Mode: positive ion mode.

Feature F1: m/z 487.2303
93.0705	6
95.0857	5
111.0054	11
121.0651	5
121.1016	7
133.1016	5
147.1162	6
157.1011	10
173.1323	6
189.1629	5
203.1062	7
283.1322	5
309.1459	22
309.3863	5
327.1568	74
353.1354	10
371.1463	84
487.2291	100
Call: C25H36NaO8+; most likely C25H36O8 as [M+Na]+. No structure assigned. Eluted at 244 s.
Peaks:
  93.0705 = C7H9+
  95.0857 = C7H11+
  111.0054 = C3H4NaO3+
  121.0651 = C8H9O+
  121.1016 = C9H13+
  133.1016 = C10H13+
  147.1162 = C11H15+
  157.1011 = C12H13+
  173.1323 = C13H17+
  203.1062 = C13H15O2+
  309.1459 = C18H22NaO3+
  327.1568 = C18H24NaO4+
  353.1354 = C19H22NaO5+
  371.1463 = C19H24NaO6+
  487.2291 = precursor

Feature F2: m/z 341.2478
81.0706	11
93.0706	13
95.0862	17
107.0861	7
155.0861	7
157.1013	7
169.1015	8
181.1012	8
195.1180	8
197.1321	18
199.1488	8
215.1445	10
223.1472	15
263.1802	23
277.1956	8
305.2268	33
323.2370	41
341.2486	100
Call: The ion is C23H33O2+. Eluted at 247 s.
Chance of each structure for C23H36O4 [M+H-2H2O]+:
  Nor-3k, 7a-COOH, CC(CC(=O)O)C1CCC2C3C(O)CC4CC(=O)CCC4(C)C3CCC12C (0.17)
  CC(CC=O)C1CCC2C3C(=O)CC4CC(O)CCC4(C)C3CC(O)C12C (in silico) (0.04)
  none of these (0.79)
Peaks:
  81.0706 = C6H9+
  93.0706 = C7H9+
  95.0862 = C7H11+
  107.0861 = C8H11+
  155.0861 = C12H11+
  157.1013 = C12H13+
  169.1015 = C13H13+
  181.1012 = C14H13+
  195.1180 = C15H15+
  197.1321 = C15H17+
  199.1488 = C15H19+
  263.1802 = C20H23+ (loss of C3H10O2)
  277.1956 = C21H25+ (loss of C2H8O2)
  305.2268 = C23H29+ (loss of 2 H2O)
  323.2370 = C23H31O+ (loss of H2O)
  341.2486 = precursor

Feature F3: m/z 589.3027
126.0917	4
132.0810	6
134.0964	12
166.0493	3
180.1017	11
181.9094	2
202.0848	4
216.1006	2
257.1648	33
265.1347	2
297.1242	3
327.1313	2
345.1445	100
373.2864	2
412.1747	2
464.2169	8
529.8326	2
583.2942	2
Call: C33H41N4O6+; most likely C33H40N4O6 as [M+H]+. No structure assigned. Eluted at 247 s.
Chance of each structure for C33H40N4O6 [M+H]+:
  C=CC1=C(C)C(=O)NC1Cc1[nH]c(Cc2[nH]c3c(c2C)C(=O)CC3=C2NC(C(=O)O)C(C)C2CCC(=O)O)c(CC)c1C (0.33)
  C=CC1=C(C)C(=O)NC1Cc1[nH]c(Cc2[nH]c3c(c2C)C(=O)CC3=C2NC(CC(=O)O)C(C)C2CC(=O)O)c(CC)c1C (0.08)
  CC=C1C(Cc2[nH]c(Cc3[nH]c(CC4=NC(=O)C(CC)=C4C)c(C)c3CCC(=O)O)c(CCC(=O)O)c2C)=NC(=O)C1C (0.06)
  none of these (0.53)
Peaks:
  126.0917 = C7H12NO+
  132.0810 = C9H10N+
  134.0964 = C9H12N+
  180.1017 = C10H14NO2+
  257.1648 = C16H21N2O+
  345.1445 = C18H21N2O5+

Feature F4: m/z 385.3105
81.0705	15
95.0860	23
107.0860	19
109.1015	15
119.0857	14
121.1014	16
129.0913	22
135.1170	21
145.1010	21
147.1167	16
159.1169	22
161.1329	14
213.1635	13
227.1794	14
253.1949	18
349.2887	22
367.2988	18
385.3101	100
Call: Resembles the [M+H-H2O]+ spectrum of 24-oxocholesterol (LMST01010133) (CC(C)C(=O)CCC(C)C1CCC2C3CC=C4CC(O)CCC4(C)C3CCC12C, m/z 383.3308); the precursor differs by +O -CH2. 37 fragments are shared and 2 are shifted. Ion formula C26H41O2+. The scaffold is a hypothesis. Eluted at 248 s.
Peaks:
  81.0705 = C6H9+
  95.0860 = C7H11+
  107.0860 = C8H11+
  109.1015 = C8H13+
  119.0857 = C9H11+
  121.1014 = C9H13+
  129.0913 = C7H13O2+
  135.1170 = C10H15+
  145.1010 = C11H13+
  147.1167 = C11H15+
  159.1169 = C12H15+
  161.1329 = C12H17+
  213.1635 = C16H21+
  253.1949 = C19H25+
  367.2988 = C26H39O+ (loss of H2O)
  385.3101 = precursor

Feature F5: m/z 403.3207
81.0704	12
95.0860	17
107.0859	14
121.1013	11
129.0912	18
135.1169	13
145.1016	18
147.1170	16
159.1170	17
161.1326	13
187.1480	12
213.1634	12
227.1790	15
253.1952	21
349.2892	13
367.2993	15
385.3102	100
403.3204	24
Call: The ion is C26H43O3+. Eluted at 248 s.
Peaks:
  81.0704 = C6H9+
  95.0860 = C7H11+
  107.0859 = C8H11+
  121.1013 = C9H13+
  129.0912 = C7H13O2+
  135.1169 = C10H15+
  145.1016 = C11H13+
  147.1170 = C11H15+
  159.1170 = C12H15+
  161.1326 = C12H17+
  187.1480 = C14H19+
  213.1634 = C16H21+
  227.1790 = C17H23+
  349.2892 = C26H37+ (loss of 3 H2O)
  367.2993 = C26H39O+ (loss of 2 H2O)
  385.3102 = C26H41O2+ (loss of H2O)
  403.3204 = precursor

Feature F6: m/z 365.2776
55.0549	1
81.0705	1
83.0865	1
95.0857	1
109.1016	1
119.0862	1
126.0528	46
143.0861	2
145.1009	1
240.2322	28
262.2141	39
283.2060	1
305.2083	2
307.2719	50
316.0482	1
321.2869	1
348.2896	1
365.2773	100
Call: [M+Na]+ of C19H38N2O3: Lauramidopropyl betaine, CCCCCCCCCCCC(=O)NCCC[N+](C)(C)CC(=O)[O-], or an isomer much like it. Eluted at 251 s.
Chance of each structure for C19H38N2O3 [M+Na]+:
  Lauramidopropyl betaine, CCCCCCCCCCCC(=O)NCCC[N+](C)(C)CC(=O)[O-] (0.94)
  none of these (0.06)
Peaks:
  126.0528 = C4H9NNaO2+
  240.2322 = C15H30NO+
  262.2141 = C15H29NNaO+
  307.2719 = C17H36N2NaO+ (loss of C2H2O2)
  365.2773 = precursor

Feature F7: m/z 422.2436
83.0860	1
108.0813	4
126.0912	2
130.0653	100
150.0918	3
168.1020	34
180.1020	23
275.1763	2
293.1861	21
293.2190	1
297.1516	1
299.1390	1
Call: C25H32N3O3+; most likely C25H31N3O3 as [M+H]+. No structure assigned. Eluted at 252 s.
Peaks:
  108.0813 = C7H10N+
  130.0653 = C9H8N+
  168.1020 = C9H14NO2+
  180.1020 = C10H14NO2+
  293.1861 = C16H25N2O3+

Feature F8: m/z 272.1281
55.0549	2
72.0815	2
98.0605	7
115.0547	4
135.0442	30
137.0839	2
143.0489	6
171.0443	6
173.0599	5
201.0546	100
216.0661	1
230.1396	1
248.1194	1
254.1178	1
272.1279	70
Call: The ion is C16H18NO3+. Eluted at 254 s.
Peaks:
  98.0605 = C5H8NO+
  115.0547 = C9H7+
  135.0442 = C8H7O2+
  143.0489 = C10H7O+
  171.0443 = C11H7O2+
  173.0599 = C11H9O2+ (loss of C5H9NO)
  201.0546 = C12H9O3+ (loss of C4H9N)
  272.1279 = precursor

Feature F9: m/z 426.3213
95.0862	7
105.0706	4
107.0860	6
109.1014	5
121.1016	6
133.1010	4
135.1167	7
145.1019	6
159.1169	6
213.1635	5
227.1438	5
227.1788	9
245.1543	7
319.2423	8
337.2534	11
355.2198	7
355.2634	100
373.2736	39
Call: Level 2: cholic acid | C24H40O5 | [M+NH4]+ | CC(CCC(=O)O)C1CCC2C3C(O)CC4CC(O)CCC4(C)C3CC(O)C12C. Eluted at 255 s.
Peaks:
  95.0862 = C7H11+
  105.0706 = C8H9+
  107.0860 = C8H11+
  109.1014 = C8H13+
  121.1016 = C9H13+
  133.1010 = C10H13+
  145.1019 = C11H13+
  159.1169 = C12H15+
  213.1635 = C16H21+
  227.1438 = C16H19O+
  337.2534 = C24H33O+ (loss of H11NO4)
  355.2634 = C24H35O2+ (loss of H9NO3)
  373.2736 = C24H37O3+ (loss of 2 H2O + NH3)

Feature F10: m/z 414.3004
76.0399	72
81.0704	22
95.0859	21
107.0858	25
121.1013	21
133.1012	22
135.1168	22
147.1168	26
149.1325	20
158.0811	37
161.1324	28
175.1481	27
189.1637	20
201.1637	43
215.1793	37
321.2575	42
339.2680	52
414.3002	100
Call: The ion is C26H40NO3+. Class: Steroids and steroid derivatives. Eluted at 258 s.
Peaks:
  76.0399 = C2H6NO2+
  81.0704 = C6H9+
  95.0859 = C7H11+
  107.0858 = C8H11+
  121.1013 = C9H13+
  133.1012 = C10H13+
  135.1168 = C10H15+
  147.1168 = C11H15+
  149.1325 = C11H17+
  158.0811 = C7H12NO3+
  161.1324 = C12H17+
  175.1481 = C13H19+
  189.1637 = C14H21+
  201.1637 = C15H21+
  215.1793 = C16H23+
  321.2575 = C24H33+ (loss of C2H7NO3)
  339.2680 = C24H35O+ (loss of C2H5NO2)
  414.3002 = precursor

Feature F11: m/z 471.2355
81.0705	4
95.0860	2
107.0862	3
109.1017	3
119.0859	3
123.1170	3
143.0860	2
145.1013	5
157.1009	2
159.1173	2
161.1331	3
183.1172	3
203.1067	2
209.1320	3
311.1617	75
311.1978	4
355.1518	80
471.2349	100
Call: C25H36NaO7+; most likely C25H36O7 as [M+Na]+. No structure assigned. Class: Lactones. Eluted at 258 s.
Chance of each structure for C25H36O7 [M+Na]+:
  CCC(C)(C)C(=O)OC1CC(C(=O)O)C=C2C=CC(C)C(CCC3CC(O)CC(=O)O3)C21 (0.41)
  CCC(C)(C)C(=O)OC1(C(=O)O)CC=CC2=CCC(C)C(CCC3CC(O)CC(=O)O3)C21 (0.09)
  CCC(C)(C)C(=O)OC1CC(CO)C=C2C=CC(C)C(CCC3CC(O)C(=O)C(=O)O3)C21 (0.07)
  CCC(C)(C)C(=O)OC1CC(C(=O)O)C=C2C=CC(C)C(CCC3C(=O)OCCC3O)C21 (0.03)
  none of these (0.40)
Peaks:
  81.0705 = C6H9+
  109.1017 = C8H13+
  145.1013 = C11H13+
  311.1617 = C18H24NaO3+
  311.1978 = C19H28NaO2+
  355.1518 = C19H24NaO5+
  471.2349 = precursor

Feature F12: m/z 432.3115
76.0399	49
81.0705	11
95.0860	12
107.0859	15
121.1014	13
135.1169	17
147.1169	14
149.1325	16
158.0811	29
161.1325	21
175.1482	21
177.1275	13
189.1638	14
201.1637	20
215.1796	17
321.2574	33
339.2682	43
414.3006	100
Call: Level 2: Glycoursodeoxycholic acid | C26H43NO5 | [M+H-H2O]+ | CC(CCC(=O)NCC(=O)O)C1CCC2C3C(O)CC4CC(O)CCC4(C)C3CCC12C. Eluted at 258 s.
Peaks:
  76.0399 = C2H6NO2+
  81.0705 = C6H9+
  95.0860 = C7H11+
  107.0859 = C8H11+
  121.1014 = C9H13+
  135.1169 = C10H15+
  147.1169 = C11H15+
  149.1325 = C11H17+
  158.0811 = C7H12NO3+ from *C(C)CCC(=O)NCC(=O)O
  161.1325 = C12H17+
  175.1482 = C13H19+
  177.1275 = C12H17O+
  189.1638 = C14H21+
  201.1637 = C15H21+
  215.1796 = C16H23+
  321.2574 = C24H33+
  339.2682 = C24H35O+ (loss of C2H7NO3)
  414.3006 = C26H40NO3+ (loss of H2O)

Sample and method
Organism: Homo sapiens
MS platform: Q Exactive
Study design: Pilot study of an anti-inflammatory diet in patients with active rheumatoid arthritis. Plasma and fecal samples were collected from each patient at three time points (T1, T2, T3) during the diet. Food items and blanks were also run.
This injection: extract: methanol-water (1:1); treatment: anti-inflammatory diet; time: visit T3; clinical group: rheumatoid arthritis; method: C18 reverse phase, ESI positive, Q Exactive; material: feces
Project: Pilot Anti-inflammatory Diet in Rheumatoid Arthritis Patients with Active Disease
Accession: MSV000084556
